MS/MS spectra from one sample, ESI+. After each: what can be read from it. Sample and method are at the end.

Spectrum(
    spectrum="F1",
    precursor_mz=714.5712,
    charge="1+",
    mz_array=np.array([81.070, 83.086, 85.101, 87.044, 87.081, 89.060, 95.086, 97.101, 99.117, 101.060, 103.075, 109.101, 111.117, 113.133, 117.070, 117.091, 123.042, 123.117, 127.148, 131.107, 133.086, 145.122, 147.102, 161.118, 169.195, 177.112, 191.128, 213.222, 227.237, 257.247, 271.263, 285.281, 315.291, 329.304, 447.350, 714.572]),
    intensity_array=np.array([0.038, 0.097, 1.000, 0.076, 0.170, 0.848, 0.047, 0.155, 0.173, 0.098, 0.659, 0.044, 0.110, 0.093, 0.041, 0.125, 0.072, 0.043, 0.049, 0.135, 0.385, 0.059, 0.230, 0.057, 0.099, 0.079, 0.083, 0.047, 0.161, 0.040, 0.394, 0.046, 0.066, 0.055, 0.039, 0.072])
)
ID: Likely formula C37H76O11 ([M+NH4]+, ion C37H80NO11+). Estimated probability 0.99. Eluted at 353 s.
Peak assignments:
- 714.572 precursor
- 329.304 C20H41O3+
- 315.291 C19H39O3+
- 271.263 C17H35O2+
- 257.247 C16H33O2+
- 227.237 C15H31O+
- 213.222 C14H29O+
- 191.128 C9H19O4+
- 169.195 C12H25+
- 161.118 C8H17O3+
- 147.102 C7H15O3+
- 145.122 C8H17O2+
- 131.107 C7H15O2+
- 127.148 C9H19+
- 123.117 C9H15+
- 117.091 C6H13O2+
- 117.070 C9H9+
- 113.133 C8H17+
- 111.117 C8H15+
- 109.101 C8H13+
- 103.075 C5H11O2+
- 101.060 C5H9O2+
- 99.117 C7H15+
- 97.101 C7H13+
- 95.086 C7H11+
- 87.081 C5H11O+
- 87.044 C4H7O2+
- 85.101 C6H13+
- 83.086 C6H11+
Chance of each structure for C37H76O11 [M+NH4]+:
- CCCCCCCCCCCCOCC(C)OCC(C)OCC(C)OCC(C)OCC(C)OCCOCCOCCOCCOCCO, p=0.14
- something else, p=0.86

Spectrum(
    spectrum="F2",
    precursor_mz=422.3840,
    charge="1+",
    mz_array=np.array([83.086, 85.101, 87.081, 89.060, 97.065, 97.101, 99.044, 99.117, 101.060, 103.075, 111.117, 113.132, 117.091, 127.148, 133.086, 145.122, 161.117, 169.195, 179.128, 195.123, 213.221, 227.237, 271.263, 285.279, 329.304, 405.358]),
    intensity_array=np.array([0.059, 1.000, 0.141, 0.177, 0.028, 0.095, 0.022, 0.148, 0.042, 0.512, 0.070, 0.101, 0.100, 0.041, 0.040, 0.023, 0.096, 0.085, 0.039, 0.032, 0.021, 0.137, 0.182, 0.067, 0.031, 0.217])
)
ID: Likely formula C23H48O5 ([M+NH4]+, ion C23H52NO5+). Estimated probability 0.93. Eluted at 349 s.
Peak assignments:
- 405.358 C23H49O5+ (loss of NH3)
- 227.237 C15H31O+
- 169.195 C12H25+
- 161.117 C8H17O3+
- 127.148 C9H19+
- 117.091 C6H13O2+
- 113.132 C8H17+
- 111.117 C8H15+
- 103.075 C5H11O2+
- 101.060 C5H9O2+
- 99.117 C7H15+
- 97.101 C7H13+
- 87.081 C5H11O+
- 85.101 C6H13+
- 83.086 C6H11+
Chance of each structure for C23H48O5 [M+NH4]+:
- CCCCCCCCCCCCOCCOCC(C)OCC(C)OCC(C)O (in silico), p=0.17
- something else, p=0.83

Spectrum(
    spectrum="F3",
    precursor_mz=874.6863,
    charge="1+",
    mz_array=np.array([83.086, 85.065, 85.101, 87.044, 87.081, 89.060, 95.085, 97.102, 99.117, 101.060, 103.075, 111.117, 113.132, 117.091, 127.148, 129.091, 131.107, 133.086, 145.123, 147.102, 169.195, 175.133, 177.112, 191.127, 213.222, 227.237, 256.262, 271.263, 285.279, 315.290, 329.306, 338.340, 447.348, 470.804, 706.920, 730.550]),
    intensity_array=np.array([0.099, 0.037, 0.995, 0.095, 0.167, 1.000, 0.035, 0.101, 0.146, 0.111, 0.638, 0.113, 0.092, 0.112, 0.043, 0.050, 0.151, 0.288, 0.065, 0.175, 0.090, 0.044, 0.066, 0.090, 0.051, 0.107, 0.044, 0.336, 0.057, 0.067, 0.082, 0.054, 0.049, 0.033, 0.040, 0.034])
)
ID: Likely formula C45H92O14 ([M+NH4]+, ion C45H96NO14+). Estimated probability 0.96. Eluted at 361 s.
Peak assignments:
- 447.348 C28H47O4+
- 338.340 C22H44NO+
- 329.306 C20H41O3+
- 315.290 C19H39O3+
- 285.279 C18H37O2+
- 271.263 C17H35O2+
- 256.262 C16H34NO+
- 227.237 C15H31O+
- 213.222 C14H29O+
- 191.127 C9H19O4+
- 177.112 C8H17O4+
- 175.133 C9H19O3+
- 169.195 C12H25+
- 147.102 C7H15O3+
- 145.123 C8H17O2+
- 133.086 C6H13O3+
- 131.107 C7H15O2+
- 129.091 C7H13O2+
- 127.148 C9H19+
- 117.091 C6H13O2+
- 113.132 C8H17+
- 111.117 C8H15+
- 103.075 C5H11O2+
- 101.060 C5H9O2+
- 99.117 C7H15+
- 97.102 C7H13+
- 89.060 C4H9O2+
- 87.081 C5H11O+
- 87.044 C4H7O2+
- 85.101 C6H13+
- 83.086 C6H11+

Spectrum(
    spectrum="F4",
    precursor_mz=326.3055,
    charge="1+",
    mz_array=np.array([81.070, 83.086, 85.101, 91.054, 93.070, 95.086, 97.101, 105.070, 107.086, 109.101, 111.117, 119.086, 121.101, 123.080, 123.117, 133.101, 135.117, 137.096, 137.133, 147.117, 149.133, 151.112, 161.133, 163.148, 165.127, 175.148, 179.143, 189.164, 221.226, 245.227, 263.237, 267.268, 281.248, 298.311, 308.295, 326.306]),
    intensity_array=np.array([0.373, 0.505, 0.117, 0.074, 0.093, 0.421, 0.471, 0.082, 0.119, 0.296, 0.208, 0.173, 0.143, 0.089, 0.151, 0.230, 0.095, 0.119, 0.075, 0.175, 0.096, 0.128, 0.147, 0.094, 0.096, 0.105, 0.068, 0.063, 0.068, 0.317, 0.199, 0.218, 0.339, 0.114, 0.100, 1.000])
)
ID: Likely formula C20H39NO2 ([M+H]+, ion C20H40NO2+). Estimated probability 0.87. Eluted at 346 s.
Peak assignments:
- 326.306 precursor
- 308.295 C20H38NO+ (loss of H2O)
- 298.311 C19H40NO+ (loss of CO)
- 281.248 C18H33O2+ (loss of C2H7N)
- 267.268 C18H35O+ (loss of C2H5NO)
- 263.237 C18H31O+ (loss of C2H9NO)
- 245.227 C18H29+ (loss of C2H11NO2)
- 221.226 C16H29+
- 179.143 C12H19O+
- 175.148 C13H19+
- 165.127 C11H17O+
- 163.148 C12H19+
- 161.133 C12H17+
- 151.112 C10H15O+
- 149.133 C11H17+
- 147.117 C11H15+
- 137.133 C10H17+
- 137.096 C9H13O+
- 135.117 C10H15+
- 133.101 C10H13+
- 123.117 C9H15+
- 123.080 C8H11O+
- 121.101 C9H13+
- 119.086 C9H11+
- 111.117 C8H15+
- 109.101 C8H13+
- 107.086 C8H11+
- 105.070 C8H9+
- 97.101 C7H13+
- 95.086 C7H11+
- 93.070 C7H9+
- 91.054 C7H7+
- 85.101 C6H13+
- 83.086 C6H11+
- 81.070 C6H9+

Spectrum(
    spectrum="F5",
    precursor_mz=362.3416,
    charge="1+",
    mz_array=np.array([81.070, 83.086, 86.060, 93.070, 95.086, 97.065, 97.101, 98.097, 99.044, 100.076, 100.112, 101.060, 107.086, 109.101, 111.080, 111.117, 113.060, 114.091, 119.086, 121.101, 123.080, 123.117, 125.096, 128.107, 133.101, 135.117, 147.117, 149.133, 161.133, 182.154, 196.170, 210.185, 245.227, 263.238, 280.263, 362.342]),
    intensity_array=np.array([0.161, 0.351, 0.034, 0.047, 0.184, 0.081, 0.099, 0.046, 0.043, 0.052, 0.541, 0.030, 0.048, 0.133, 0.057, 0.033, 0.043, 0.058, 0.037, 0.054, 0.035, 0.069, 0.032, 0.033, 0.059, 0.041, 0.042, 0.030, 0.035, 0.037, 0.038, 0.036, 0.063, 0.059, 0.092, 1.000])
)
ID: Ion formula C24H44NO+; adduct and structure open. Estimated probability 1.00. Eluted at 352 s.
Peak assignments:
- 362.342 precursor
- 280.263 C18H34NO+ (loss of C6H10)
- 263.238 C18H31O+ (loss of C6H13N)
- 245.227 C18H29+
- 210.185 C13H24NO+
- 196.170 C12H22NO+
- 182.154 C11H20NO+
- 161.133 C12H17+
- 149.133 C11H17+
- 147.117 C11H15+
- 135.117 C10H15+
- 133.101 C10H13+
- 128.107 C7H14NO+
- 125.096 C8H13O+
- 123.117 C9H15+
- 123.080 C8H11O+
- 121.101 C9H13+
- 119.086 C9H11+
- 114.091 C6H12NO+
- 111.117 C8H15+
- 111.080 C7H11O+
- 109.101 C8H13+
- 107.086 C8H11+
- 100.112 C6H14N+
- 100.076 C5H10NO+
- 98.097 C6H12N+
- 97.101 C7H13+
- 97.065 C6H9O+
- 95.086 C7H11+
- 93.070 C7H9+
- 86.060 C4H8NO+
- 83.086 C6H11+
- 81.070 C6H9+

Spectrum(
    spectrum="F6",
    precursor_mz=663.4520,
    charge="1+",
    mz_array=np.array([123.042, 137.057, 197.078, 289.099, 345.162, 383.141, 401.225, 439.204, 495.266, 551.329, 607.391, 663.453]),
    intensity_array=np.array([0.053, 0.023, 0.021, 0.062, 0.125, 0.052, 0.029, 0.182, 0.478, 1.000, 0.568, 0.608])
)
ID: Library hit: Tris(2,4-di-tert-butylphenyl)phosphate; C42H63O4P; [M+H]+; CC(C)(C)c1ccc(OP(=O)(Oc2ccc(C(C)(C)C)cc2C(C)(C)C)Oc2ccc(C(C)(C)C)cc2C(C)(C)C)c(C(C)(C)C)c1. Eluted at 360 s.
Peak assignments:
- 663.453 precursor
- 607.391 C38H56O4P+ (loss of C4H8)
- 551.329 C34H48O4P+
- 495.266 C30H40O4P+
- 439.204 C26H32O4P+
- 383.141 C22H24O4P+

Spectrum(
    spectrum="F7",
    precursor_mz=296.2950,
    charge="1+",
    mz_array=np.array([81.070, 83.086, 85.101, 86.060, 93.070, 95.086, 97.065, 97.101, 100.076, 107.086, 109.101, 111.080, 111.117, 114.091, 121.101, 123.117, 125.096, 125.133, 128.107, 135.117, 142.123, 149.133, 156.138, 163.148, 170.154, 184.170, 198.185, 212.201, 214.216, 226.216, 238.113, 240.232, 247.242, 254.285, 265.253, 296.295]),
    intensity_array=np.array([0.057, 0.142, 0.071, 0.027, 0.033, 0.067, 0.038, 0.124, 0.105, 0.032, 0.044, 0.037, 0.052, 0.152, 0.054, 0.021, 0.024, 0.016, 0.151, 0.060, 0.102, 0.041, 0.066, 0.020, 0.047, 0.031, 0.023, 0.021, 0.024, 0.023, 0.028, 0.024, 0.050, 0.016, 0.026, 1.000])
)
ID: Likely formula C19H37NO ([M+H]+, ion C19H38NO+). Estimated probability 0.80. Eluted at 346 s.
Peak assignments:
- 296.295 precursor
- 265.253 C18H33O+ (loss of CH5N)
- 254.285 C17H36N+ (loss of C2H2O)
- 247.242 C18H31+ (loss of CH7NO)
- 240.232 C15H30NO+ (loss of C4H8)
- 226.216 C14H28NO+ (loss of C5H10)
- 214.216 C13H28NO+ (loss of C6H10)
- 212.201 C13H26NO+ (loss of C6H12)
- 198.185 C12H24NO+ (loss of C7H14)
- 184.170 C11H22NO+
- 170.154 C10H20NO+
- 156.138 C9H18NO+
- 149.133 C11H17+
- 142.123 C8H16NO+
- 135.117 C10H15+
- 128.107 C7H14NO+
- 125.133 C9H17+
- 125.096 C8H13O+
- 123.117 C9H15+
- 121.101 C9H13+
- 114.091 C6H12NO+
- 111.117 C8H15+
- 111.080 C7H11O+
- 109.101 C8H13+
- 107.086 C8H11+
- 100.076 C5H10NO+
- 97.101 C7H13+
- 97.065 C6H9O+
- 95.086 C7H11+
- 93.070 C7H9+
- 86.060 C4H8NO+
- 85.101 C6H13+
- 83.086 C6H11+
- 81.070 C6H9+

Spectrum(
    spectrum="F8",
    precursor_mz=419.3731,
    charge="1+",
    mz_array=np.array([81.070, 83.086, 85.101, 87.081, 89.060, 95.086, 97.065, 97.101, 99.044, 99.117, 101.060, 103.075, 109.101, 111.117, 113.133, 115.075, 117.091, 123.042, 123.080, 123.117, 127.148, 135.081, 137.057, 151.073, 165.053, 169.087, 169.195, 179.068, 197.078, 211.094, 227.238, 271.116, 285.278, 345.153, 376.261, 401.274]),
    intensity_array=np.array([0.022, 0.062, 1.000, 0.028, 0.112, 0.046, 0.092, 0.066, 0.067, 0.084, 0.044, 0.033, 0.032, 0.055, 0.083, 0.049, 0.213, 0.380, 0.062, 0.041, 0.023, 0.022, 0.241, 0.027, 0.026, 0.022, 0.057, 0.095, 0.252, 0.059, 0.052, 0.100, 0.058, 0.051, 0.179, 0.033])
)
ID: Ion formula C24H51O5+; adduct and structure open. Another ion of the same compound would help confirm this. Estimated probability 0.92. Eluted at 357 s.
Peak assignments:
- 285.278 C18H37O2+
- 227.238 C15H31O+
- 169.195 C12H25+
- 123.117 C9H15+
- 123.080 C8H11O+
- 117.091 C6H13O2+
- 115.075 C6H11O2+
- 113.133 C8H17+
- 111.117 C8H15+
- 101.060 C5H9O2+
- 99.117 C7H15+
- 99.044 C5H7O2+
- 97.101 C7H13+
- 97.065 C6H9O+
- 95.086 C7H11+
- 85.101 C6H13+
- 83.086 C6H11+

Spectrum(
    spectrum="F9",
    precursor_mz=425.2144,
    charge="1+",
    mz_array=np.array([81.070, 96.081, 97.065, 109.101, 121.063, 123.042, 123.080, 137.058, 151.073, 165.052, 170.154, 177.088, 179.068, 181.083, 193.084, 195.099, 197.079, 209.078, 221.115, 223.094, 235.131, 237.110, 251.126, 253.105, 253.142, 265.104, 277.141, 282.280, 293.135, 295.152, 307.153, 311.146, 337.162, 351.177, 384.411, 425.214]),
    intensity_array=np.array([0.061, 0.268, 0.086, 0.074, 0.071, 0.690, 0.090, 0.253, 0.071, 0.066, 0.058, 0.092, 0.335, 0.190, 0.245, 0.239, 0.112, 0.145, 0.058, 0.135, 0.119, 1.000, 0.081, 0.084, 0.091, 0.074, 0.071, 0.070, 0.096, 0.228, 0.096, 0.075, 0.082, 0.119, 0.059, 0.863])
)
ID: Likely formula C20H34O8 ([M+Na]+, ion C20H34NaO8+). Estimated probability 0.91. Eluted at 363 s.
Peak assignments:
- 425.214 precursor
- 351.177 C17H28NaO6+ (loss of C3H6O2)
- 337.162 C16H26NaO6+ (loss of C4H8O2)
- 311.146 C14H24NaO6+
- 295.152 C14H24NaO5+
- 293.135 C14H22NaO5+
- 277.141 C14H22NaO4+
- 265.104 C12H18NaO5+
- 253.105 C11H18NaO5+
- 251.126 C12H20NaO4+
- 237.110 C11H18NaO4+
- 235.131 C12H20NaO3+
- 223.094 C10H16NaO4+
- 221.115 C11H18NaO3+
- 209.078 C9H14NaO4+
- 197.079 C8H14NaO4+
- 195.099 C9H16NaO3+
- 193.084 C9H14NaO3+
- 181.083 C8H14NaO3+
- 179.068 C8H12NaO3+
- 177.088 C9H14NaO2+
- 165.052 C7H10NaO3+
- 151.073 C7H12NaO2+
- 137.058 C6H10NaO2+
- 123.080 C8H11O+
- 123.042 C5H8NaO2+
- 121.063 C6H10NaO+
- 109.101 C8H13+
- 97.065 C6H9O+
- 81.070 C6H9+

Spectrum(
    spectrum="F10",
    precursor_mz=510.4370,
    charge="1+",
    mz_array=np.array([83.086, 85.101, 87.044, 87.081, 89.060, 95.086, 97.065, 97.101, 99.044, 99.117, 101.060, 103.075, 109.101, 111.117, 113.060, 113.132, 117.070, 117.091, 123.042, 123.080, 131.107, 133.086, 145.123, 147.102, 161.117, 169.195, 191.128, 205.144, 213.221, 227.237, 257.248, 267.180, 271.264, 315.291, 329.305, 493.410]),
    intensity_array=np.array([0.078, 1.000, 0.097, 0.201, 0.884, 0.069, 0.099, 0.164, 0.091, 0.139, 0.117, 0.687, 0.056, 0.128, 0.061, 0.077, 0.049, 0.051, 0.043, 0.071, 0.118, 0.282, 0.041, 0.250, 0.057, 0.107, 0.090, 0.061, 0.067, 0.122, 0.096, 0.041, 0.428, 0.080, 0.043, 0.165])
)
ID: Likely formula C27H56O7 ([M+NH4]+, ion C27H60NO7+). Estimated probability 0.99. Eluted at 346 s.
Peak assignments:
- 493.410 C27H57O7+ (loss of NH3)
- 271.264 C17H35O2+
- 267.180 C12H27O6+
- 257.248 C16H33O2+
- 227.237 C15H31O+
- 213.221 C14H29O+
- 205.144 C10H21O4+
- 191.128 C9H19O4+
- 169.195 C12H25+
- 161.117 C8H17O3+
- 147.102 C7H15O3+
- 145.123 C8H17O2+
- 131.107 C7H15O2+
- 123.080 C8H11O+
- 117.091 C6H13O2+
- 117.070 C9H9+
- 113.132 C8H17+
- 113.060 C6H9O2+
- 111.117 C8H15+
- 109.101 C8H13+
- 103.075 C5H11O2+
- 101.060 C5H9O2+
- 99.117 C7H15+
- 99.044 C5H7O2+
- 97.101 C7H13+
- 97.065 C6H9O+
- 95.086 C7H11+
- 87.081 C5H11O+
- 87.044 C4H7O2+
- 85.101 C6H13+
- 83.086 C6H11+

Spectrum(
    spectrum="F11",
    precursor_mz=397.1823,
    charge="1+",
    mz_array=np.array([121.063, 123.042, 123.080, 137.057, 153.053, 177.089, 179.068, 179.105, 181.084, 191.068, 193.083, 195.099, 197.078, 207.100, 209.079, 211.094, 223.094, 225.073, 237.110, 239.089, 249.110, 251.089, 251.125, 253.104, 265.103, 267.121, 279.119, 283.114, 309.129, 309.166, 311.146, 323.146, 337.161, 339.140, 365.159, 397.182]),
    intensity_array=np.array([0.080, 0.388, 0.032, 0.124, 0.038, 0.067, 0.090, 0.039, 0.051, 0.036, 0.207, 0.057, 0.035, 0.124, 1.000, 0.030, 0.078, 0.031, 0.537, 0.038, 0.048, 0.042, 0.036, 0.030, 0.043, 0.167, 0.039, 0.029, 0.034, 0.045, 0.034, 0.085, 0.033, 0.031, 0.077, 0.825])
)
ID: Likely formula C18H30O8 ([M+Na]+, ion C18H30NaO8+). Estimated probability 0.91. Eluted at 360 s.
Peak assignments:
- 397.182 precursor
- 365.159 C17H26NaO7+ (loss of CH4O)
- 323.146 C15H24NaO6+ (loss of C3H6O2)
- 309.166 C15H26NaO5+ (loss of C3H4O3)
- 267.121 C12H20NaO5+
- 265.103 C12H18NaO5+
- 251.089 C11H16NaO5+
- 249.110 C12H18NaO4+
- 237.110 C11H18NaO4+
- 223.094 C10H16NaO4+
- 209.079 C9H14NaO4+
- 207.100 C10H16NaO3+
- 195.099 C9H16NaO3+
- 193.083 C9H14NaO3+
- 181.084 C8H14NaO3+
- 179.068 C8H12NaO3+
- 177.089 C9H14NaO2+
- 137.057 C6H10NaO2+
- 123.042 C5H8NaO2+
- 121.063 C6H10NaO+

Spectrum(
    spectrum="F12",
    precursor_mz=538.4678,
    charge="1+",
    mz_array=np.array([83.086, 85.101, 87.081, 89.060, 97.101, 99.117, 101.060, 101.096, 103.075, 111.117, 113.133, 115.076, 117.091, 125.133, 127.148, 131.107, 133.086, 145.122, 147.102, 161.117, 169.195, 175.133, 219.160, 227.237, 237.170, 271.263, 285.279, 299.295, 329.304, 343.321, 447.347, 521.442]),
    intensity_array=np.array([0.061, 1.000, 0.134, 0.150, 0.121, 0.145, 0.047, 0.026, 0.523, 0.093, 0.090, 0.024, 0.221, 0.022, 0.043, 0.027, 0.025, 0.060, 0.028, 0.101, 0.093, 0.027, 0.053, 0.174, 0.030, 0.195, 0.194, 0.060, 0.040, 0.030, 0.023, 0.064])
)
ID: Likely formula C29H60O7 ([M+NH4]+, ion C29H64NO7+). Estimated probability 0.98. Eluted at 359 s.
Peak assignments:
- 521.442 C29H61O7+ (loss of NH3)
- 285.279 C18H37O2+
- 271.263 C17H35O2+
- 227.237 C15H31O+
- 219.160 C11H23O4+
- 169.195 C12H25+
- 161.117 C8H17O3+
- 145.122 C8H17O2+
- 127.148 C9H19+
- 117.091 C6H13O2+
- 113.133 C8H17+
- 111.117 C8H15+
- 103.075 C5H11O2+
- 101.060 C5H9O2+
- 99.117 C7H15+
- 97.101 C7H13+
- 87.081 C5H11O+
- 85.101 C6H13+
- 83.086 C6H11+

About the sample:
Source: Marinobacter
MS platform: Q Exactive
Preparation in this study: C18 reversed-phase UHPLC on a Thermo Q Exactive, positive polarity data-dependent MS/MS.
Title: Bacterial inhibitory zone exp 20190118
Tags: bacteria
